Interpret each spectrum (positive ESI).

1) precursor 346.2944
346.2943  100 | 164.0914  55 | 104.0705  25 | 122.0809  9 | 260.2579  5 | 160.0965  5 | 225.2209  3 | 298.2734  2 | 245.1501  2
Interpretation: Likely formula C19H39NO4 ([M+H]+, ion C19H40NO4+). Elutes at 794 s.
Chance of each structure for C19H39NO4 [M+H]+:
- CCCCCCCCCCCCC[N+](CCO)(CCO)CC(=O)[O-] (in silico): 0.15
- something else: 0.85
Annotated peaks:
- 346.2943 precursor
- 260.2579 C15H34NO2+
- 225.2209 C15H29O+
- 164.0914 C6H14NO4+
- 160.0965 C7H14NO3+
- 122.0809 C4H12NO3+
- 104.0705 C4H10NO2+

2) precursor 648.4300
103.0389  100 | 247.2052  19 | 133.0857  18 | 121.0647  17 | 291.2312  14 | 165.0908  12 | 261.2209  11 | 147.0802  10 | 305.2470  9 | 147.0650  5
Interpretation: Likely formula C33H58O11 ([M+NH4]+, ion C33H62NO11+). Elutes at 948 s.
Chance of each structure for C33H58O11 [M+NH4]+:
- CCCCCCCCCc1ccc(OCCOCCOCCOCCOCCOCCOCCOCCOCC(=O)O)cc1 (in silico): 0.19
- CCC(C)CCC(CC)c1ccc(OCCOCCOCCOCCOCCOCCOCCOCCOCC(=O)O)cc1: 0.05
- something else: 0.76
Annotated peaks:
- 305.2470 C20H33O2+
- 291.2312 C19H31O2+
- 261.2209 C18H29O+
- 247.2052 C17H27O+
- 165.0908 C10H13O2+
- 147.0802 C10H11O+
- 147.0650 C6H11O4+
- 133.0857 C6H13O3+
- 121.0647 C8H9O+
- 103.0389 C4H7O3+

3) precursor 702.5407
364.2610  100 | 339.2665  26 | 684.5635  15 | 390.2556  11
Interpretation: Ion formula C39H77NO7P+; adduct and structure open. Elutes at 2869 s.
Annotated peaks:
- 364.2610 C18H39NO4P+

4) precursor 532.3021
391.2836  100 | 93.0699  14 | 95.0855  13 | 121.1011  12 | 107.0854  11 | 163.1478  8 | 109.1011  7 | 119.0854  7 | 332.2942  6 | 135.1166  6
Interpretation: Ion formula C26H47NO8P+; adduct and structure open. Likely class: Glycerophospholipids. Elutes at 1046 s.
Annotated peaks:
- 391.2836 C24H39O4+
- 332.2942 C22H38NO+
- 163.1478 C12H19+
- 135.1166 C10H15+
- 121.1011 C9H13+
- 119.0854 C9H11+
- 109.1011 C8H13+
- 107.0854 C8H11+
- 95.0855 C7H11+
- 93.0699 C7H9+

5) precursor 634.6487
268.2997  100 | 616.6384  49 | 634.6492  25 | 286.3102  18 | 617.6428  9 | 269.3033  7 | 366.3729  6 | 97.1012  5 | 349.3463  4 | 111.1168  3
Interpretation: Ion formula C42H84NO2+; adduct and structure open. Elutes at 3584 s.
Annotated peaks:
- 634.6492 precursor
- 616.6384 C42H82NO+
- 366.3729 C24H48NO+
- 286.3102 C18H40NO+
- 268.2997 C18H38N+
- 97.1012 C7H13+

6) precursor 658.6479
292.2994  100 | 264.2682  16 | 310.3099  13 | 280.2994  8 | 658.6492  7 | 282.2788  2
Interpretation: Ion formula C44H84NO2+; adduct and structure open. Elutes at 3603 s.
Annotated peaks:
- 658.6492 precursor
- 310.3099 C20H40NO+
- 292.2994 C20H38N+
- 280.2994 C19H38N+
- 264.2682 C18H34N+

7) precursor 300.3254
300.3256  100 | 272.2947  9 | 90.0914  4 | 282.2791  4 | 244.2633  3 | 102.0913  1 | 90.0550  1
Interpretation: Ion formula C19H42NO+; adduct and structure open. Elutes at 1210 s.
Annotated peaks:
- 300.3256 precursor
- 272.2947 C17H38NO+
- 244.2633 C15H34NO+
- 102.0913 C5H12NO+
- 90.0914 C4H12NO+

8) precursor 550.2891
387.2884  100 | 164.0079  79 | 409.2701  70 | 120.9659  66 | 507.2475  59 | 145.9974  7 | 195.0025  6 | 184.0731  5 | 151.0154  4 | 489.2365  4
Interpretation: Ion formula C27H46NNaO7P+; adduct and structure open. Elutes at 978 s.
Annotated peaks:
- 507.2475 C25H41NaO7P+
- 409.2701 C25H38NaO3+
- 387.2884 C25H39O3+
- 195.0025 C3H9NaO6P+
- 164.0079 C2H8NNaO4P+
- 145.9974 C2H6NNaO3P+

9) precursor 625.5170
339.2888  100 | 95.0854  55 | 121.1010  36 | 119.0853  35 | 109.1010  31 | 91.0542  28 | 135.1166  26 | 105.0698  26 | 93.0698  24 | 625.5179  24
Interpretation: Ion formula C41H69O4+; adduct and structure open. Elutes at 2386 s.
Annotated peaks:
- 625.5179 precursor
- 339.2888 C21H39O3+
- 135.1166 C10H15+
- 121.1010 C9H13+
- 119.0853 C9H11+
- 109.1010 C8H13+
- 105.0698 C8H9+
- 95.0854 C7H11+
- 93.0698 C7H9+
- 91.0542 C7H7+

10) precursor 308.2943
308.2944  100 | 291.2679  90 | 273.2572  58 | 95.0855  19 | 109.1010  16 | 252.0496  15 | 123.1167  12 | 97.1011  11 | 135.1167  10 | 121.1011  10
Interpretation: Ion formula C20H38NO+; adduct and structure open. Elutes at 1377 s.
Annotated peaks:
- 308.2944 precursor
- 291.2679 C20H35O+
- 273.2572 C20H33+
- 135.1167 C10H15+
- 123.1167 C9H15+
- 121.1011 C9H13+
- 109.1010 C8H13+
- 97.1011 C7H13+
- 95.0855 C7H11+

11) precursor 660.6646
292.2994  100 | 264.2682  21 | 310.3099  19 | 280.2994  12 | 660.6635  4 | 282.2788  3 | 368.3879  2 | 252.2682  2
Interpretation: Ion formula C44H86NO2+; adduct and structure open. Likely class: Sphingolipids. Elutes at 3778 s.
Annotated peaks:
- 660.6635 precursor
- 310.3099 C20H40NO+
- 292.2994 C20H38N+
- 280.2994 C19H38N+
- 264.2682 C18H34N+

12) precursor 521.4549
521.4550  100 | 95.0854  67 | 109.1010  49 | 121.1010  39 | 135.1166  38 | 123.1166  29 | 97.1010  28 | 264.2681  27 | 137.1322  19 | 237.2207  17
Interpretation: Likely formula C33H62O5 ([M+H-H2O]+, ion C33H61O4+). Elutes at 3976 s.
Annotated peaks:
- 521.4550 precursor
- 237.2207 C16H29O+
- 137.1322 C10H17+
- 135.1166 C10H15+
- 123.1166 C9H15+
- 121.1010 C9H13+
- 109.1010 C8H13+
- 97.1010 C7H13+
- 95.0854 C7H11+

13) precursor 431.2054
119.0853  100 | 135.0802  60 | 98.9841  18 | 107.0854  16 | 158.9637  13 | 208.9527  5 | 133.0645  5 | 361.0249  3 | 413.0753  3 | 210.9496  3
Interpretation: Ion formula C24H31O7+; adduct and structure open. Elutes at 458 s.
Annotated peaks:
- 135.0802 C9H11O+
- 133.0645 C9H9O+
- 119.0853 C9H11+
- 107.0854 C8H11+

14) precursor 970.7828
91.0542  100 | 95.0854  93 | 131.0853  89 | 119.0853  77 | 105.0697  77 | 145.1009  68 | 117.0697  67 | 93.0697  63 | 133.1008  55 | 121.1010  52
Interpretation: Likely formula C63H100O6 ([M+NH4]+, ion C63H104NO6+). Likely class: Glycerolipids. Elutes at 3901 s.
Annotated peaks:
- 145.1009 C11H13+
- 133.1008 C10H13+
- 131.0853 C10H11+
- 121.1010 C9H13+
- 119.0853 C9H11+
- 117.0697 C9H9+
- 105.0697 C8H9+
- 95.0854 C7H11+
- 93.0697 C7H9+
- 91.0542 C7H7+

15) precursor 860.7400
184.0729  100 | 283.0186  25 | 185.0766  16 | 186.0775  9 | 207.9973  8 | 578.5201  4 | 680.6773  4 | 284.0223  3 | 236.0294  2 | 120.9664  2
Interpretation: [M+H]+ of PC O-42:0, C50H102NO7P (rule-based lipid annotation). Elutes at 3676 s.
Annotated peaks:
- 184.0729 C5H15NO4P+

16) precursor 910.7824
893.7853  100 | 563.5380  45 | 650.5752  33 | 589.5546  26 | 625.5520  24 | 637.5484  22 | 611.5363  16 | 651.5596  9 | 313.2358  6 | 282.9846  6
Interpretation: Ion formula C58H104NO6+; adduct and structure open. Likely class: Glycerolipids. Elutes at 3994 s.
Annotated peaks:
- 893.7853 C58H103NO5+•
- 625.5520 C42H73O3+
- 611.5363 C41H71O3+
- 589.5546 C39H73O3+
- 563.5380 C37H71O3+
- 313.2358 C18H33O4+

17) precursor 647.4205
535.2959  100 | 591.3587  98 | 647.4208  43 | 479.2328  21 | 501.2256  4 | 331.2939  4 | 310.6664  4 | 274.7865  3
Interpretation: Level 4: C30H62O14 | [M+H]+. Elutes at 2040 s.
Annotated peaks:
- 647.4208 precursor
- 591.3587 C26H55O14+
- 535.2959 C22H47O14+
- 479.2328 C18H39O14+

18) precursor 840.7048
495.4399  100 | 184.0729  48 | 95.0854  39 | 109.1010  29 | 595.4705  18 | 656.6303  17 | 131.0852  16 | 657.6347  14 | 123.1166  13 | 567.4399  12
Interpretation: [M+NH4]+ of TG 50:6, C53H90O6 (rule-based lipid annotation). Elutes at 3822 s.
Annotated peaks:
- 657.6347 C48H81+
- 595.4705 C39H63O4+
- 567.4399 C37H59O4+
- 495.4399 C31H59O4+
- 131.0852 C10H11+
- 123.1166 C9H15+
- 109.1010 C8H13+
- 95.0854 C7H11+

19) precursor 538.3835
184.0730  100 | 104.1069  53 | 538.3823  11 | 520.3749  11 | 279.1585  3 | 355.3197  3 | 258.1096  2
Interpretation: [M+H]+ of LPC 19:0, C27H56NO7P (rule-based lipid annotation). Branching and the place of the chain on the backbone are not determined. Elutes at 1399 s.
Annotated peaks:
- 538.3823 precursor
- 520.3749 C27H55NO6P+
- 184.0730 C5H15NO4P+
- 104.1069 C5H14NO+

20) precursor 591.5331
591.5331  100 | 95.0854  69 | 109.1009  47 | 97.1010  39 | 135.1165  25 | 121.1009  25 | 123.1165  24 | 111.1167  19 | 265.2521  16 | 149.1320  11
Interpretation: Ion formula C38H71O4+; adduct and structure open. Likely class: Glycerolipids. Elutes at 1633 s.
Annotated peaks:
- 591.5331 precursor
- 265.2521 C18H33O+
- 149.1320 C11H17+
- 135.1165 C10H15+
- 123.1165 C9H15+
- 121.1009 C9H13+
- 111.1167 C8H15+
- 109.1009 C8H13+
- 97.1010 C7H13+
- 95.0854 C7H11+

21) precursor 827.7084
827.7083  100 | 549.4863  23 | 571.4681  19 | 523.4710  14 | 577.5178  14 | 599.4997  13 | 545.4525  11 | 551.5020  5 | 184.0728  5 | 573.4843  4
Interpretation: Likely formula C51H96O6 ([M+Na]+, ion C51H96NaO6+). Elutes at 4063 s.
Annotated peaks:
- 827.7083 precursor
- 599.4997 C37H68NaO4+
- 573.4843 C35H66NaO4+
- 571.4681 C35H64NaO4+
- 545.4525 C33H62NaO4+
- 184.0728 C9H12O4+•

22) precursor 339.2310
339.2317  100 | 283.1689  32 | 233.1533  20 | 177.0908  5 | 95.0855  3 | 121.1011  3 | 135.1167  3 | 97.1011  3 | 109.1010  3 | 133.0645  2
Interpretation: Likely formula C23H30O2 ([M+H]+, ion C23H31O2+). Elutes at 1700 s.
Annotated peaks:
- 339.2317 precursor
- 283.1689 C19H23O2+
- 233.1533 C15H21O2+
- 177.0908 C11H13O2+
- 135.1167 C10H15+
- 133.0645 C9H9O+
- 121.1011 C9H13+
- 109.1010 C8H13+
- 97.1011 C7H13+
- 95.0855 C7H11+

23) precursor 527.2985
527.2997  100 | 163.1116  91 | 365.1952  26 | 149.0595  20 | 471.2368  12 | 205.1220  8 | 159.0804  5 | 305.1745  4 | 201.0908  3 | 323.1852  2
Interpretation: Best ion formula, uncertain: C31H43O7+. Elutes at 1660 s.
Annotated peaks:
- 527.2997 precursor
- 471.2368 C27H35O7+
- 365.1952 C20H29O6+
- 305.1745 C18H25O4+
- 205.1220 C13H17O2+
- 163.1116 C11H15O+
- 159.0804 C11H11O+
- 149.0595 C9H9O2+

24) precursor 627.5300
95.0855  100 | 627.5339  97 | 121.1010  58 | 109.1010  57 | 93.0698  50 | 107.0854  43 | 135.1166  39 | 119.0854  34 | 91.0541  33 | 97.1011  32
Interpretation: Likely formula C41H72O5 ([M+H-H2O]+, ion C41H71O4+). Likely class: Glycerolipids. Elutes at 1542 s.
Annotated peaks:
- 627.5339 precursor
- 135.1166 C10H15+
- 121.1010 C9H13+
- 119.0854 C9H11+
- 109.1010 C8H13+
- 107.0854 C8H11+
- 97.1011 C7H13+
- 95.0855 C7H11+
- 93.0698 C7H9+
- 91.0541 C7H7+

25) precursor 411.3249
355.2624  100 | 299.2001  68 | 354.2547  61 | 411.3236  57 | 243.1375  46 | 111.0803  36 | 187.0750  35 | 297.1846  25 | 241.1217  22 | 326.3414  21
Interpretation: Likely formula C28H42O2 ([M+H]+, ion C28H43O2+). Elutes at 1785 s.
Chance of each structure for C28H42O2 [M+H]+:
- 2,6-ditert-butyl-4-(3,5-ditert-butyl-4-hydroxyphenyl)phenol, CC(C)(C)c1cc(-c2cc(C(C)(C)C)c(O)c(C(C)(C)C)c2)cc(C(C)(C)C)c1O: 0.23
- CC(C)(C)C1=CC(C(C)(C)C)C=C(C2=CC(C(C)(C)C)C=C(C(C)(C)C)C2=O)C1=O: 0.07
- something else: 0.70
Annotated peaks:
- 411.3236 precursor
- 355.2624 C24H35O2+
- 354.2547 C24H34O2+•
- 299.2001 C20H27O2+
- 297.1846 C20H25O2+
- 243.1375 C16H19O2+
- 241.1217 C16H17O2+
- 187.0750 C12H11O2+
- 111.0803 C7H11O+

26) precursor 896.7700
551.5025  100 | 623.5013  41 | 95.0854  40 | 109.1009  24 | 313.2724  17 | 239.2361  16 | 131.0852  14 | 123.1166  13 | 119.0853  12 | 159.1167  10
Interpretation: [M+NH4]+ of TG 54:6, C57H98O6 (rule-based lipid annotation). Elutes at 4034 s.
Annotated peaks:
- 623.5013 C41H67O4+
- 551.5025 C35H67O4+
- 313.2724 C19H37O3+
- 239.2361 C16H31O+
- 159.1167 C12H15+
- 131.0852 C10H11+
- 123.1166 C9H15+
- 119.0853 C9H11+
- 109.1009 C8H13+
- 95.0854 C7H11+

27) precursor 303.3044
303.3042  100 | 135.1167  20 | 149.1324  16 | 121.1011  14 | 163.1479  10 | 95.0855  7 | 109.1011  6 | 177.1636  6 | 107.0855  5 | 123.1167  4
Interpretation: Ion formula C22H39+; adduct and structure open. Elutes at 1744 s.
Chance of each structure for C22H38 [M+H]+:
- CCC=CCC=CCC=CCC=CCCCCCCCCC (in silico): 0.11
- something else: 0.89
Annotated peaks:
- 303.3042 precursor
- 177.1636 C13H21+
- 163.1479 C12H19+
- 149.1324 C11H17+
- 135.1167 C10H15+
- 123.1167 C9H15+
- 121.1011 C9H13+
- 109.1011 C8H13+
- 107.0855 C8H11+
- 95.0855 C7H11+

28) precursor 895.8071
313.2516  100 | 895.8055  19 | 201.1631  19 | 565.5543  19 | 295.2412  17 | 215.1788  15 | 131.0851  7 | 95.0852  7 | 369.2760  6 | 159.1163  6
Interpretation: Likely formula C59H106O5 ([M+H]+, ion C59H107O5+). Likely class: Glycerolipids. Elutes at 4256 s.
Annotated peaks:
- 895.8055 precursor
- 565.5543 C37H73O3+
- 313.2516 C22H33O+
- 295.2412 C22H31+
- 215.1788 C16H23+
- 201.1631 C15H21+
- 159.1163 C12H15+
- 131.0851 C10H11+
- 95.0852 C7H11+

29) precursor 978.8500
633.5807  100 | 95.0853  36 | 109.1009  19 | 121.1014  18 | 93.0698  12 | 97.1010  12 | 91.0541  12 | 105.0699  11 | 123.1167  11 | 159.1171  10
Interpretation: Likely formula C63H108O6 ([M+NH4]+, ion C63H112NO6+). Elutes at 4182 s.
Annotated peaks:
- 633.5807 C41H77O4+
- 159.1171 C12H15+
- 123.1167 C9H15+
- 121.1014 C9H13+
- 109.1009 C8H13+
- 105.0699 C8H9+
- 97.1010 C7H13+
- 95.0853 C7H11+
- 93.0698 C7H9+
- 91.0541 C7H7+

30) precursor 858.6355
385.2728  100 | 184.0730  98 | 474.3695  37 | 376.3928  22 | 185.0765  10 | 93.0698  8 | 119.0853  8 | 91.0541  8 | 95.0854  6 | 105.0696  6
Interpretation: Ion formula C51H89NO7P+; adduct and structure open. Elutes at 3343 s.
Annotated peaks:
- 474.3695 C26H53NO4P+
- 385.2728 C25H37O3+
- 376.3928 C26H50N+
- 184.0730 C5H15NO4P+
- 119.0853 C9H11+
- 105.0696 C8H9+
- 95.0854 C7H11+
- 93.0698 C7H9+
- 91.0541 C7H7+

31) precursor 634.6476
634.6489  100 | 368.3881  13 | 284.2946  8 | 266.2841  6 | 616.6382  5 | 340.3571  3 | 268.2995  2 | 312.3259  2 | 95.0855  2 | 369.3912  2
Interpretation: Ion formula C42H84NO2+; adduct and structure open. Elutes at 3716 s.
Annotated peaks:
- 634.6489 precursor
- 616.6382 C42H82NO+
- 368.3881 C24H50NO+
- 340.3571 C22H46NO+
- 312.3259 C20H42NO+
- 284.2946 C18H38NO+
- 268.2995 C18H38N+
- 266.2841 C18H36N+
- 95.0855 C7H11+

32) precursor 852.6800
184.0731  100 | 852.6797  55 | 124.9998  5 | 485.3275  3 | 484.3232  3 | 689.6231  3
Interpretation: Lipid: PC O-42:4 (C50H94NO7P, [M+H]+). Elutes at 3423 s.
Annotated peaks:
- 852.6797 precursor
- 184.0731 C5H15NO4P+
- 124.9998 C2H6O4P+

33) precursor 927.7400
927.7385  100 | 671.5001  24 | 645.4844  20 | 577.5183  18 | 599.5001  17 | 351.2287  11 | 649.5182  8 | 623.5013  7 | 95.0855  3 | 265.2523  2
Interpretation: Best ion formula, uncertain: C59H100NaO6+. Elutes at 4006 s.
Annotated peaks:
- 927.7385 precursor
- 671.5001 C43H68NaO4+
- 351.2287 C22H32NaO2+
- 265.2523 C18H33O+
- 95.0855 C7H11+

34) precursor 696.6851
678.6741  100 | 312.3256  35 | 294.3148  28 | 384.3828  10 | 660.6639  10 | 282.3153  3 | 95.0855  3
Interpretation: Likely formula C44H89NO4 ([M+H]+, ion C44H90NO4+). Likely class: Sphingolipids. Elutes at 3673 s.
Annotated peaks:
- 678.6741 C44H88NO3+
- 660.6639 C44H86NO2+
- 384.3828 C24H50NO2+
- 312.3256 C20H42NO+
- 294.3148 C20H40N+

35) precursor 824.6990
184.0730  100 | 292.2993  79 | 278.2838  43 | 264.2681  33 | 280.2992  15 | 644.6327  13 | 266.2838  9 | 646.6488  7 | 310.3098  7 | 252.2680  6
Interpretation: hexosylceramide; HexCer 43:2;O2; C49H93NO8; [M+H]+. Elutes at 3527 s.
Annotated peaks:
- 646.6488 C43H84NO2+
- 644.6327 C43H82NO2+
- 310.3098 C20H40NO+
- 292.2993 C20H38N+
- 280.2992 C19H38N+
- 278.2838 C19H36N+
- 266.2838 C18H36N+
- 264.2681 C18H34N+
- 252.2680 C17H34N+

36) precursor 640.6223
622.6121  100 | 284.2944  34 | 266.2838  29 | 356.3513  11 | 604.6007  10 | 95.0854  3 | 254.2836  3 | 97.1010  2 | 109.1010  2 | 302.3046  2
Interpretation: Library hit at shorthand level: Cer 40:0;O3 | C40H81NO4 | [M+H]+. Only the total of carbons and double bonds is known. Elutes at 3309 s.
Annotated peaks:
- 622.6121 C40H80NO3+
- 604.6007 C40H78NO2+
- 356.3513 C22H46NO2+
- 302.3046 C18H40NO2+
- 284.2944 C18H38NO+
- 266.2838 C18H36N+
- 254.2836 C17H36N+
- 109.1010 C8H13+
- 97.1010 C7H13+
- 95.0854 C7H11+

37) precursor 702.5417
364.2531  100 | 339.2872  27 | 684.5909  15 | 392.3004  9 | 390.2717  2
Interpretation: Ion formula C39H77NO7P+; adduct and structure open. Elutes at 2934 s.

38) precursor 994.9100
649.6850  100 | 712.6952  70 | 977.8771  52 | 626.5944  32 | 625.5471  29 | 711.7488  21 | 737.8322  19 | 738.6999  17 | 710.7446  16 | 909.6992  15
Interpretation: Ion formula C63H121NNaO5+; adduct and structure open. This ion alone may not settle the call. Elutes at 4434 s.
Annotated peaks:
- 649.6850 C44H89O2+

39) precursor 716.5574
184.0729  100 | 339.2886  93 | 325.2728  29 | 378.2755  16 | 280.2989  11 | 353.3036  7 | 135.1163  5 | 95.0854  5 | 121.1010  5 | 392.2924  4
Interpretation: Lipid: PC O-32:2 (C40H78NO7P, [M+H]+). Elutes at 3067 s.
Annotated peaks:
- 378.2755 C19H41NO4P+
- 353.3036 C22H41O3+
- 339.2886 C21H39O3+
- 325.2728 C20H37O3+
- 280.2989 C19H38N+
- 184.0729 C5H15NO4P+
- 135.1163 C10H15+
- 121.1010 C9H13+
- 95.0854 C7H11+

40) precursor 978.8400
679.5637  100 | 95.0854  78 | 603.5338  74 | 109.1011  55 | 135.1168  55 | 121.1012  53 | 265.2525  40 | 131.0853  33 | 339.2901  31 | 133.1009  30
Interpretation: Likely formula C63H108O6 ([M+NH4]+, ion C63H112NO6+). Likely class: Glycerolipids. Elutes at 4100 s.
Annotated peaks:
- 679.5637 C45H75O4+
- 603.5338 C39H71O4+
- 339.2901 C21H39O3+
- 265.2525 C18H33O+
- 135.1168 C10H15+
- 133.1009 C10H13+
- 131.0853 C10H11+
- 121.1012 C9H13+
- 109.1011 C8H13+
- 95.0854 C7H11+

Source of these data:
Organism or sample type: Homo sapiens
MS platform: LTQ Orbitrap Velos
Preparation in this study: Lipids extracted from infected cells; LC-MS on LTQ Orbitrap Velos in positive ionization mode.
This injection: treatment: mock infection; material: cells; dose: MOI 5; method: lipidomics, positive ionization, LTQ Orbitrap Velos; strain: 2B4; time: 48 h post-infection
Data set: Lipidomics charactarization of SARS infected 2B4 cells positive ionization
Keywords: proteomics
Repository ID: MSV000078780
